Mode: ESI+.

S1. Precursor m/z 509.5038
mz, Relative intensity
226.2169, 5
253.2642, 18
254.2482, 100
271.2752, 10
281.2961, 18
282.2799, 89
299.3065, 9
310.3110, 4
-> Ion C32H65N2O2+, likely [M+H]+ of C32H64N2O2; structure open. Likely class: Fatty Acyls. RT = 17.0 min.
Possible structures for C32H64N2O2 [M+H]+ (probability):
N-[2-(tetradecanoylamino)ethyl]hexadecanamide, CCCCCCCCCCCCCCCC(=O)NCCNC(=O)CCCCCCCCCCCCC, p=50%
other, p=50%
Peak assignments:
226.2169 C14H28NO+
253.2642 C16H33N2+
254.2482 C16H32NO+

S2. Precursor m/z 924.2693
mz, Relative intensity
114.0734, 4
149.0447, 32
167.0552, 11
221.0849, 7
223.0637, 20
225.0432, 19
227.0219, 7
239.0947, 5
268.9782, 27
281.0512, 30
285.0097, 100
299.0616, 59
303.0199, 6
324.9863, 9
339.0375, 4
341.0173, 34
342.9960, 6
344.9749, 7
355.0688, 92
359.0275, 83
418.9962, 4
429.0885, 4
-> Not annotated. RT = 17.1 min

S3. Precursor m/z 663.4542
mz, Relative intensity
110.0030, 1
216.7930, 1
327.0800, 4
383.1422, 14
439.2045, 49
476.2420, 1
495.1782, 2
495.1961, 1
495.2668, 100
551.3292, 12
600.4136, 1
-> Unknown. RT = 17.2 min

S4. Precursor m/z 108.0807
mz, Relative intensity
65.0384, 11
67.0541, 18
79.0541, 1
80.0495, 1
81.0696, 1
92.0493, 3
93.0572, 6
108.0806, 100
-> Ion formula C7H10N+; adduct and structure open. RT = 17.2 min.
Peak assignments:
65.0384 C5H5+ (loss of C2H5N)
67.0541 C5H7+ (loss of C2H3N)
79.0541 C6H7+ (loss of CH3N)
80.0495 C5H6N+ (loss of C2H4)
92.0493 C6H6N+ (loss of CH4)
93.0572 C6H7N+•
108.0806 C7H10N+ precursor

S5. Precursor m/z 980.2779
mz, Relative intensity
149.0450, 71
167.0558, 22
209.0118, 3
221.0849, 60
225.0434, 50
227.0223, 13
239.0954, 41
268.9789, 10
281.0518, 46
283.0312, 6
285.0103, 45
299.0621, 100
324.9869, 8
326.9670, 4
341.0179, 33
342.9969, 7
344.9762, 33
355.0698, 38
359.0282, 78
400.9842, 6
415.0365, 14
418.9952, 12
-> No annotation. RT = 17.2 min

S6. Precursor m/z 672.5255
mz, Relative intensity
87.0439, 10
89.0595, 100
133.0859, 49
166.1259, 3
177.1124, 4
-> Ion C34H74NO11+, likely [M+NH4]+ of C34H70O11; structure open. RT = 17.2 min.
Possible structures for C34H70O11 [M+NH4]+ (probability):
CCCCCCCCCCCCCCOCCOCCOCCOCCOCCOCCOCCOCCOCCOCCO, p=28%
CCCCCCCCCCCCC(C)OCCOCCOCCOCCOCCOCCOCCOCCOCCOCCO (in silico), p=5%
other, p=67%
Peak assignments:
87.0439 C4H7O2+
89.0595 C4H9O2+
133.0859 C6H13O3+

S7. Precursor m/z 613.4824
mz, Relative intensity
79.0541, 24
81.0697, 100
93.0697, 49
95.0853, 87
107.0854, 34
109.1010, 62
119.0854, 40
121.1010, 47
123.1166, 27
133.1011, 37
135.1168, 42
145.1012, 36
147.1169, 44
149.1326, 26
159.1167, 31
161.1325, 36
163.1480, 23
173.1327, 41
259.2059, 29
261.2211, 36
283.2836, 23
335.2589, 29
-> Ion C39H65O5+, likely [M+H]+ of C39H64O5; structure open. Likely class: Glycerolipids. RT = 17.3 min.
Peak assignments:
79.0541 C6H7+
81.0697 C6H9+
93.0697 C7H9+
95.0853 C7H11+
107.0854 C8H11+
109.1010 C8H13+
119.0854 C9H11+
121.1010 C9H13+
123.1166 C9H15+
133.1011 C10H13+
135.1168 C10H15+
145.1012 C11H13+
147.1169 C11H15+
149.1326 C11H17+
159.1167 C12H15+
161.1325 C12H17+
163.1480 C12H19+
173.1327 C13H17+
259.2059 C18H27O+
261.2211 C18H29O+

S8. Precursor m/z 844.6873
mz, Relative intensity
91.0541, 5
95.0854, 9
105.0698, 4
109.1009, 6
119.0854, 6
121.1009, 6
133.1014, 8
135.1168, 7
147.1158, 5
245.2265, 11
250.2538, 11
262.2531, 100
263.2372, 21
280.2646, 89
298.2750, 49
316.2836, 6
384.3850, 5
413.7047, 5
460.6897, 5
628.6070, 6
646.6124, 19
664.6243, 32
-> Ion C48H94NO10+, likely [M+H]+ of C48H93NO10; structure open. RT = 17.4 min.
Peak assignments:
91.0541 C7H7+
95.0854 C7H11+
105.0698 C8H9+
109.1009 C8H13+
119.0854 C9H11+
121.1009 C9H13+
133.1014 C10H13+
135.1168 C10H15+
147.1158 C11H15+
245.2265 C18H29+
262.2531 C18H32N+
263.2372 C18H31O+
316.2836 C18H38NO3+
646.6124 C42H80NO3+
664.6243 C42H82NO4+

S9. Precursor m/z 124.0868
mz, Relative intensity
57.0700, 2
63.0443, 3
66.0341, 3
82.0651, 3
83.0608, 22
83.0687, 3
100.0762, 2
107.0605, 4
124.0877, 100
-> Unassigned. RT = 17.6 min

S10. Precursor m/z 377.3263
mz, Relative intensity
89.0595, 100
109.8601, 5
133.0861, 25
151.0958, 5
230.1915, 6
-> Ion formula C21H45O5+; adduct and structure open. RT = 17.7 min.
Possible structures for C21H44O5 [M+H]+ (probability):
2-[2-[2-(2-tridecoxyethoxy)ethoxy]ethoxy]ethanol, CCCCCCCCCCCCCOCCOCCOCCOCCO, p=28%
2-[2-[2-[2-(11-methyldodecoxy)ethoxy]ethoxy]ethoxy]ethanol, CC(C)CCCCCCCCCCOCCOCCOCCOCCO, p=4%
1-[2-[2-[2-(2-hexoxyethoxy)ethoxy]ethoxy]ethoxy]heptane, CCCCCCCOCCOCCOCCOCCOCCCCCC, p=3%
other, p=65%
Peak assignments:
151.0958 C6H15O4+

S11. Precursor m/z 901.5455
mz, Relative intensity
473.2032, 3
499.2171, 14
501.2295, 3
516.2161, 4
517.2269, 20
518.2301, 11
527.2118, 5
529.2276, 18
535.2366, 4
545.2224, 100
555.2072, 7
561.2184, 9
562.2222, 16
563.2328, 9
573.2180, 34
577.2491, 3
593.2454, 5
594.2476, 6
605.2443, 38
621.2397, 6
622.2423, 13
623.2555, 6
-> Unassigned. RT = 18.0 min

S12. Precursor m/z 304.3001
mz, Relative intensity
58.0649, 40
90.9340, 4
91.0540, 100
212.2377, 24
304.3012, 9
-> [M]+ of C21H38N: Benzododecinium, CCCCCCCCCCCC[N+](C)(C)Cc1ccccc1, or an isomer much like it. RT = 18.2 min.
Possible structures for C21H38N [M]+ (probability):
Benzododecinium, CCCCCCCCCCCC[N+](C)(C)Cc1ccccc1, p=48%
other, p=52%
Peak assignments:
58.0649 C3H8N+
91.0540 C7H7+
212.2377 C14H30N+ (loss of C7H8)
304.3012 C21H38N+ precursor

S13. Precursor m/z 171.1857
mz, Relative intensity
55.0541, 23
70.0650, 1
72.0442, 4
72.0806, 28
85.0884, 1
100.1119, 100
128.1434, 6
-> Ion formula C10H23N2+; adduct and structure open. RT = 18.2 min.
Peak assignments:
55.0541 C4H7+
72.0806 C4H10N+ (loss of C6H13N)
100.1119 C6H14N+ (loss of C4H9N)
128.1434 C8H18N+ (loss of C2H5N)

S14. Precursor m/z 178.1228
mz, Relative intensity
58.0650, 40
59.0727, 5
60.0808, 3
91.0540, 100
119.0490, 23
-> Ion C11H16NO+, likely [M+H]+ of C11H15NO; structure open. RT = 18.4 min.
Peak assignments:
58.0650 C3H8N+
91.0540 C7H7+ (loss of C4H9NO)
119.0490 C8H7O+ (loss of C3H9N)

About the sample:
Sample origin: Piper
Mass spectrometer: Orbitrap ID-X
Preparation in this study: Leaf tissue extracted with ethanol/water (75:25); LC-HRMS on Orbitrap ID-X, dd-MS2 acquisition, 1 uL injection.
Extract: ethanol/water 75:25
Material: leaf
Method: LC-HRMS Orbitrap ID-X, dd-MS2, 1 uL injection
Data set: Piper Plants LC-HRMS Screening
Tags: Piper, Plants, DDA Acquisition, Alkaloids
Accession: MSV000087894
